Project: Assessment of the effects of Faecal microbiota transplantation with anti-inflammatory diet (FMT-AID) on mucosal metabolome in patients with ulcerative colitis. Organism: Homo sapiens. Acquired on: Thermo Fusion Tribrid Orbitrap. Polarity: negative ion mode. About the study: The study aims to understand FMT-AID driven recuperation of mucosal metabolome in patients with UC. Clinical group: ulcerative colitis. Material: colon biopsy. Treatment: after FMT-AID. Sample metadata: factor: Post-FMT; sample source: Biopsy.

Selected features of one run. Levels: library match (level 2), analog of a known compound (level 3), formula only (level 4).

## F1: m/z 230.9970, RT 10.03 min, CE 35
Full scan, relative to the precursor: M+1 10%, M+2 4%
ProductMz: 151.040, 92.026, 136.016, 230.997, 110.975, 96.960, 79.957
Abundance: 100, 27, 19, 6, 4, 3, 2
ann: C8H7O3- (loss of SO3), C6H4O-•, C7H4O3-•, C8H7O6S- precursor, -, -, -
What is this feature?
C8H7O6S-; most likely C8H8O6S as [M-H]-. No structure assigned.
Structure candidates for C8H8O6S [M-H]-, most likely first: methyl-4-hydroxybenzoate O-sulfate, COC(=O)c1ccc(OS(=O)(=O)O)cc1: 49%; Vanillin-4-sulfate, COc1cc(C=O)ccc1OS(=O)(=O)O: 4%; COC(=O)c1cccc(OS(=O)(=O)O)c1 (in silico): 3%; none of these: 44%

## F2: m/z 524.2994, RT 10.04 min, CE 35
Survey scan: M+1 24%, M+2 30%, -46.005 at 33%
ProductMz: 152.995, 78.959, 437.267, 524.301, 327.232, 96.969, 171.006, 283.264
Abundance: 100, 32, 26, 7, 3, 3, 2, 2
ann: C3H6O5P-, O3P-, C21H42O7P- (loss of C3H5NO2), C24H47NO9P- precursor, -, -, C3H8O6P-, C18H35O2-
Annotation?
C24H48NO9P, seen as [M-H]-: LPS 18:0.

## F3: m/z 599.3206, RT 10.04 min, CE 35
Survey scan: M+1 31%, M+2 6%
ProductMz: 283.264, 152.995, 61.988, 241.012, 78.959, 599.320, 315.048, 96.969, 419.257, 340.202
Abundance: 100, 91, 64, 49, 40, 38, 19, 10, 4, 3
ann: C18H35O2-, C3H6O5P-, -, C6H10O8P-, O3P-, C27H52O12P- precursor, C9H16O10P-, H2O4P-, -, -
What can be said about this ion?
[M-H]- of LPI 18:0, C27H53O12P (rule-based lipid annotation).

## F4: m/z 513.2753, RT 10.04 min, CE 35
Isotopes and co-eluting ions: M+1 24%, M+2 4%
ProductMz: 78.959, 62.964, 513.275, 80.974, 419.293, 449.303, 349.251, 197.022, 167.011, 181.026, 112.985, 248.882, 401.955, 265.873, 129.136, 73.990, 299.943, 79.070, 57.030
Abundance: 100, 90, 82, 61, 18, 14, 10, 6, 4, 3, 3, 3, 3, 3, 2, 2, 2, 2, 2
ann: O3P-, -, C23H47O8P2- precursor, H2O3P-, C22H44O5P- (loss of CH3O3P), -, C18H38O4P-, -, -, -, -, -, -, -, -, -, -, -, -
Annotation?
The ion is best explained as C23H47O8P2-.

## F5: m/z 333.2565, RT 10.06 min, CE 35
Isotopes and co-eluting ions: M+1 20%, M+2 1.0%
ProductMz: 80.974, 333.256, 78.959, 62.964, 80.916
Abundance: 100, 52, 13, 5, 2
ann: H2O3P-, C18H38O3P- precursor, O3P-, -, -
Identity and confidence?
C18H38O3P-; most likely C18H39O3P as [M-H]-. No structure assigned.
Structure candidates for C18H39O3P [M-H]-, most likely first: CCCCCCCCCCCCCCCCCCO[PH](=O)O: 29%; octadecan-3-yl dihydrogen phosphite, CCCCCCCCCCCCCCCC(CC)OP(O)O: 3%; CC(C)CCCCCCCCCCCCCCCOP(O)O (in silico): 3%; none of these: 65%

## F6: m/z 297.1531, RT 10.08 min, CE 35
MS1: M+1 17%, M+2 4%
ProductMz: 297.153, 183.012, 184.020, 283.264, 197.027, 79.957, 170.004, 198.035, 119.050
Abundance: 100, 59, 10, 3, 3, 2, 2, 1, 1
ann: C16H25O3S- precursor, C8H7O3S-, C8H8O3S-•, -, C9H9O3S-, -, -, -, -
Annotation?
C16H25O3S-; most likely C16H26O3S as [M-H]-. No structure assigned.
Structure candidates for C16H26O3S [M-H]-, most likely first: 4-decan-3-ylbenzenesulfonic acid, CCCCCCCC(CC)c1ccc(S(=O)(=O)O)cc1: 19%; 4-decan-2-ylbenzenesulfonic acid, CCCCCCCCC(C)c1ccc(S(=O)(=O)O)cc1: 7%; 4-decylbenzenesulfonic acid, CCCCCCCCCCc1ccc(S(=O)(=O)O)cc1: 5%; 4-decan-5-ylbenzenesulfonic acid, CCCCCC(CCCC)c1ccc(S(=O)(=O)O)cc1: 4%; C10-LAS, CCCCCCC(CCC)c1ccc(S(=O)(=O)O)cc1: 4%; none of these: 61%

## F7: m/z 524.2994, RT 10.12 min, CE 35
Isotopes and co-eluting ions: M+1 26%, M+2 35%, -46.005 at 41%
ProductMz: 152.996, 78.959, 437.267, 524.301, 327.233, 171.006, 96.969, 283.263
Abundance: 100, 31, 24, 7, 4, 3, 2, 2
ann: C3H6O5P-, O3P-, C21H42O7P- (loss of C3H5NO2), C24H47NO9P- precursor, -, C3H8O6P-, -, -
Annotation?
[M-H]- of LPS 18:0, C24H48NO9P; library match, given at the level the spectrum supports.

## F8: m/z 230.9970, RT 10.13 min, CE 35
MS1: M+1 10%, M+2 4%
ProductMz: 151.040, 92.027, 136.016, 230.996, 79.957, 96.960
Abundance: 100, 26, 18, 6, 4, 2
ann: C8H7O3- (loss of SO3), C6H4O-•, C7H4O3-•, C8H7O6S- precursor, -, -
Which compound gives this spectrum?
C8H7O6S-; most likely C8H8O6S as [M-H]-. No structure assigned.
Structure candidates for C8H8O6S [M-H]-, most likely first: methyl-4-hydroxybenzoate O-sulfate, COC(=O)c1ccc(OS(=O)(=O)O)cc1: 49%; Vanillin-4-sulfate, COc1cc(C=O)ccc1OS(=O)(=O)O: 4%; COC(=O)c1cccc(OS(=O)(=O)O)c1 (in silico): 3%; none of these: 44%

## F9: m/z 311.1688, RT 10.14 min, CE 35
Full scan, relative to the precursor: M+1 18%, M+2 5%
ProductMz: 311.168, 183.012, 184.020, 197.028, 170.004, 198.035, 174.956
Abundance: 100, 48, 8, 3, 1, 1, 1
ann: C17H27O3S- precursor, C8H7O3S-, C8H8O3S-•, C9H9O3S-, -, -, -
Annotation?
C17H27O3S-; most likely C17H28O3S as [M-H]-. No structure assigned.
Structure candidates for C17H28O3S [M-H]-, most likely first: 4-undecan-3-ylbenzenesulfonic acid, CCCCCCCCC(CC)c1ccc(S(=O)(=O)O)cc1: 13%; 4-undecan-6-ylbenzenesulfonic acid, CCCCCC(CCCCC)c1ccc(S(=O)(=O)O)cc1: 11%; C11-LAS, CCCCCCC(CCCC)c1ccc(S(=O)(=O)O)cc1: 7%; 4-undecan-2-ylbenzenesulfonic acid, CCCCCCCCCC(C)c1ccc(S(=O)(=O)O)cc1: 7%; none of these: 62%

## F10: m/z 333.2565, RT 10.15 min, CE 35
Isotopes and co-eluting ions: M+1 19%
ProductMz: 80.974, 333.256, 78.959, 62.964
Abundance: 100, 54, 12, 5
ann: H2O3P-, C18H38O3P- precursor, O3P-, -
Identity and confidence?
C18H38O3P-; most likely C18H39O3P as [M-H]-. No structure assigned.
Structure candidates for C18H39O3P [M-H]-, most likely first: CCCCCCCCCCCCCCCCCCO[PH](=O)O: 29%; octadecan-3-yl dihydrogen phosphite, CCCCCCCCCCCCCCCC(CC)OP(O)O: 3%; CC(C)CCCCCCCCCCCCCCCOP(O)O (in silico): 3%; none of these: 65%

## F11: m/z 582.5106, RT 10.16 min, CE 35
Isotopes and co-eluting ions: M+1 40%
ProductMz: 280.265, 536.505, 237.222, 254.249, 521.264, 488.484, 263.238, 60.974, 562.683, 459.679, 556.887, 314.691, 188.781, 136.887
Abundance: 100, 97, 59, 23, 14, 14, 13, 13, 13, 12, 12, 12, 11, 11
ann: C18H34NO-, -, C16H29O-, C16H32NO-, -, C33H62NO- (loss of C2H6O4), C18H31O-, -, -, -, -, -, -, -
Which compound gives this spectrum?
The ion is C35H68NO5-.

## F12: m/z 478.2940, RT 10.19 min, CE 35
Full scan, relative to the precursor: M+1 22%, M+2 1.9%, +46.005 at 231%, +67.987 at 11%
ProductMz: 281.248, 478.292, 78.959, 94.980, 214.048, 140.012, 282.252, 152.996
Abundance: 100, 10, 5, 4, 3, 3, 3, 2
ann: C18H33O2-, C23H45NO7P- precursor, O3P-, -, -, -, -, -
Identity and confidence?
Lipid: LPE 18:1 (C23H46NO7P, [M-H]-).

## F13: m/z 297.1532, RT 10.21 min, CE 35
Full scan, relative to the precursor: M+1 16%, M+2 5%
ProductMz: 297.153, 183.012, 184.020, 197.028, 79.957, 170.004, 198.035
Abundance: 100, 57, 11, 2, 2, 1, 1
ann: C16H25O3S- precursor, C8H7O3S-, C8H8O3S-•, -, -, -, -
What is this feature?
C16H25O3S-; most likely C16H26O3S as [M-H]-. No structure assigned. Class: Benzene and substituted derivatives.
Structure candidates for C16H26O3S [M-H]-, most likely first: 4-decan-3-ylbenzenesulfonic acid, CCCCCCCC(CC)c1ccc(S(=O)(=O)O)cc1: 19%; 4-decan-2-ylbenzenesulfonic acid, CCCCCCCCC(C)c1ccc(S(=O)(=O)O)cc1: 7%; 4-decylbenzenesulfonic acid, CCCCCCCCCCc1ccc(S(=O)(=O)O)cc1: 5%; 4-decan-5-ylbenzenesulfonic acid, CCCCCC(CCCC)c1ccc(S(=O)(=O)O)cc1: 4%; C10-LAS, CCCCCCC(CCC)c1ccc(S(=O)(=O)O)cc1: 4%; none of these: 61%

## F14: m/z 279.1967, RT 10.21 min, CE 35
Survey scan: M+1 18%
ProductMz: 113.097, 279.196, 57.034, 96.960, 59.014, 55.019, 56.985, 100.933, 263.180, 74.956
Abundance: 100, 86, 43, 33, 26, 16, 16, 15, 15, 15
ann: C7H13O-, C17H27O3- precursor, C3H5O-, -, C2H3O2-, C3H3O-, -, -, -, -
What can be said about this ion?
The ion is C17H27O3-.

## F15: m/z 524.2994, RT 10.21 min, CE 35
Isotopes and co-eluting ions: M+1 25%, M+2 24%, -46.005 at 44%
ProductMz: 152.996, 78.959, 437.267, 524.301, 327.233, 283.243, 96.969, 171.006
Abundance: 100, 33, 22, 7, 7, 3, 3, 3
ann: C3H6O5P-, O3P-, C21H42O7P- (loss of C3H5NO2), C24H47NO9P- precursor, -, -, -, C3H8O6P-
Which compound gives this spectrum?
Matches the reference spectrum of LPS 18:0: C24H48NO9P, ion [M-H]-.

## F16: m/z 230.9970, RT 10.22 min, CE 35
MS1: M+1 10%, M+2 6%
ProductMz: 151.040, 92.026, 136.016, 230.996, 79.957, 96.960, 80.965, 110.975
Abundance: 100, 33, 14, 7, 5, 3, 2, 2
ann: C8H7O3- (loss of SO3), C6H4O-•, C7H4O3-•, C8H7O6S- precursor, -, -, -, -
What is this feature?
C8H7O6S-; most likely C8H8O6S as [M-H]-. No structure assigned.
Structure candidates for C8H8O6S [M-H]-, most likely first: methyl-4-hydroxybenzoate O-sulfate, COC(=O)c1ccc(OS(=O)(=O)O)cc1: 49%; Vanillin-4-sulfate, COc1cc(C=O)ccc1OS(=O)(=O)O: 4%; COC(=O)c1cccc(OS(=O)(=O)O)c1 (in silico): 3%; none of these: 44%

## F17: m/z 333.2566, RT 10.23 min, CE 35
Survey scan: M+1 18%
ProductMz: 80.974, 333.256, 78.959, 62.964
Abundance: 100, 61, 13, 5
ann: H2O3P-, C18H38O3P- precursor, O3P-, -
Annotation?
C18H38O3P-; most likely C18H39O3P as [M-H]-. No structure assigned.
Structure candidates for C18H39O3P [M-H]-, most likely first: CCCCCCCCCCCCCCCCCCO[PH](=O)O: 29%; octadecan-3-yl dihydrogen phosphite, CCCCCCCCCCCCCCCC(CC)OP(O)O: 3%; CC(C)CCCCCCCCCCCCCCCOP(O)O (in silico): 3%; none of these: 65%

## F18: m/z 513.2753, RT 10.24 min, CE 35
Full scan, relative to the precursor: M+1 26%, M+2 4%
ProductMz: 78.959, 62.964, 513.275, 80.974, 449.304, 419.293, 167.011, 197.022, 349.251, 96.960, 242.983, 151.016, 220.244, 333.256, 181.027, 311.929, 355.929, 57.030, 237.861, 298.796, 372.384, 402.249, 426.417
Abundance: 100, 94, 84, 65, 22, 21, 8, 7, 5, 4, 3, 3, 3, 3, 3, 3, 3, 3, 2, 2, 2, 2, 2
ann: O3P-, -, C23H47O8P2- precursor, H2O3P-, -, C22H44O5P- (loss of CH3O3P), C4H8O5P-, -, C18H38O4P-, -, -, -, -, -, -, -, -, -, -, -, -, -, -
Identity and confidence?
Formula only (level 4): ion C23H47O8P2-; adduct uncertain.

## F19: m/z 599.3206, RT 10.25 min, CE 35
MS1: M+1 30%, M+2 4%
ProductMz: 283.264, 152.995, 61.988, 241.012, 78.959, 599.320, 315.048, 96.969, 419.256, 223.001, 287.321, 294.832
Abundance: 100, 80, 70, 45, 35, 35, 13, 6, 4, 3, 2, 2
ann: C18H35O2-, C3H6O5P-, -, C6H10O8P-, O3P-, C27H52O12P- precursor, C9H16O10P-, H2O4P-, -, -, -, -
What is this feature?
[M-H]- of LPI 18:0, C27H53O12P (rule-based lipid annotation).

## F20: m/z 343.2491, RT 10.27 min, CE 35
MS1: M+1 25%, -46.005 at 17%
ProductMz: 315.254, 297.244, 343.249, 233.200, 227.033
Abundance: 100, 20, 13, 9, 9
ann: C18H35O4- (loss of CO), C18H33O3- (loss of CH2O2), C19H35O5- precursor, -, -
Identity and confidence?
The ion is C19H35O5-.

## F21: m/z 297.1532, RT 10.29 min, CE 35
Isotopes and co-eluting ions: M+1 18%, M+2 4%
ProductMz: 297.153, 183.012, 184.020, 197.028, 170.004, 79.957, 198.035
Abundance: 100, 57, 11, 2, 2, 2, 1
ann: C16H25O3S- precursor, C8H7O3S-, C8H8O3S-•, C9H9O3S-, -, -, -
What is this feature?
C16H25O3S-; most likely C16H26O3S as [M-H]-. No structure assigned.
Structure candidates for C16H26O3S [M-H]-, most likely first: 4-decan-3-ylbenzenesulfonic acid, CCCCCCCC(CC)c1ccc(S(=O)(=O)O)cc1: 19%; 4-decan-2-ylbenzenesulfonic acid, CCCCCCCCC(C)c1ccc(S(=O)(=O)O)cc1: 7%; 4-decylbenzenesulfonic acid, CCCCCCCCCCc1ccc(S(=O)(=O)O)cc1: 5%; 4-decan-5-ylbenzenesulfonic acid, CCCCCC(CCCC)c1ccc(S(=O)(=O)O)cc1: 4%; C10-LAS, CCCCCCC(CCC)c1ccc(S(=O)(=O)O)cc1: 4%; none of these: 61%

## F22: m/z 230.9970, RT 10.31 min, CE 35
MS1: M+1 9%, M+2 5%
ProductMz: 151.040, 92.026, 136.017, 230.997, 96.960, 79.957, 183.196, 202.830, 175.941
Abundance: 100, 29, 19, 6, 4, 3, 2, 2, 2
ann: C8H7O3- (loss of SO3), C6H4O-•, C7H4O3-•, C8H7O6S- precursor, -, -, -, -, -
What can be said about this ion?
C8H7O6S-; most likely C8H8O6S as [M-H]-. No structure assigned.
Structure candidates for C8H8O6S [M-H]-, most likely first: methyl-4-hydroxybenzoate O-sulfate, COC(=O)c1ccc(OS(=O)(=O)O)cc1: 49%; Vanillin-4-sulfate, COc1cc(C=O)ccc1OS(=O)(=O)O: 4%; COC(=O)c1cccc(OS(=O)(=O)O)c1 (in silico): 3%; none of these: 44%
